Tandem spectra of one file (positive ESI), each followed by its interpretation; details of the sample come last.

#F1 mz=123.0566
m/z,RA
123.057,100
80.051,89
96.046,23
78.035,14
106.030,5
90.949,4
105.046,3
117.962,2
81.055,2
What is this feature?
[M+H]+ of C6H6N2O: Nicotinamide, NC(=O)c1cccnc1. Class: Pyridines and derivatives. (p = 0.90). tR 23 s.
Fragment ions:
- 78.035 C5H4N+ loss of CH3NO
- 80.051 C5H6N+ loss of HNCO
- 96.046 C5H6NO+ loss of HCN
- 106.030 C6H4NO+ loss of NH3
- 123.057 precursor
Chance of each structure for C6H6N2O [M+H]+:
- Nicotinamide, NC(=O)c1cccnc1 0.90
- not listed 0.10

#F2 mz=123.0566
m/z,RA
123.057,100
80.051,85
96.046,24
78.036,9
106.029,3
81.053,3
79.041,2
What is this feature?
[M+H]+ of C6H6N2O: Nicotinamide, NC(=O)c1cccnc1. Class: Pyridines and derivatives. (p = 0.90). tR 147 s.
Fragment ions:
- 80.051 C5H6N+ loss of HNCO
- 96.046 C5H6NO+ loss of HCN
- 123.057 precursor
Chance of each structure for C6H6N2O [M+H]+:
- Nicotinamide, NC(=O)c1cccnc1 0.90
- not listed 0.10

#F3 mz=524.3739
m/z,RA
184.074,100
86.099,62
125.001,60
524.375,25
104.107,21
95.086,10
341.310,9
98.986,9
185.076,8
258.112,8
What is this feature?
Lipid: LPC 18:0 (C26H54NO7P, [M+H]+). tR 204 s.
Fragment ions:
- 95.086 C7H11+
- 98.986 H4O4P+
- 104.107 C5H14NO+
- 125.001 C2H6O4P+
- 184.074 C5H15NO4P+
- 524.375 precursor

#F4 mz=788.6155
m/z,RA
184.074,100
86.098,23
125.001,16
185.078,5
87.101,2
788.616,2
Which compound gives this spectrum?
phosphatidylcholine; PC 36:1; C44H86NO8P; [M+H]+. Sum composition; the individual chains are not resolved. tR 219 s.
Fragment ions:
- 125.001 C2H6O4P+
- 788.616 precursor

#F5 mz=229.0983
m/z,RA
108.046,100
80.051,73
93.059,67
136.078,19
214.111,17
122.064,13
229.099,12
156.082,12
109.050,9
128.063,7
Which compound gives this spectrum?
Ion C13H13N2O2+, likely [M+H]+ of C13H12N2O2; structure open. (p = 0.90). tR 326 s.
Fragment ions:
- 80.051 C5H6N+
- 108.046 C6H6NO+
- 156.082 C11H10N+ loss of C2H3NO2
- 229.099 precursor
Chance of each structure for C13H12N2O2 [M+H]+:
- N-[4-(4-aminophenoxy)phenyl]formamide, Nc1ccc(Oc2ccc(NC=O)cc2)cc1 (in silico) 0.14
- not listed 0.86

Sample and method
Mass spectrometer: maXis
Preparation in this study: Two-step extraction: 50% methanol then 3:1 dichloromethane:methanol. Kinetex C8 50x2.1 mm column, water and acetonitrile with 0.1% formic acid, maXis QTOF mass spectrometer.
This injection: run type: pooled QC
Project: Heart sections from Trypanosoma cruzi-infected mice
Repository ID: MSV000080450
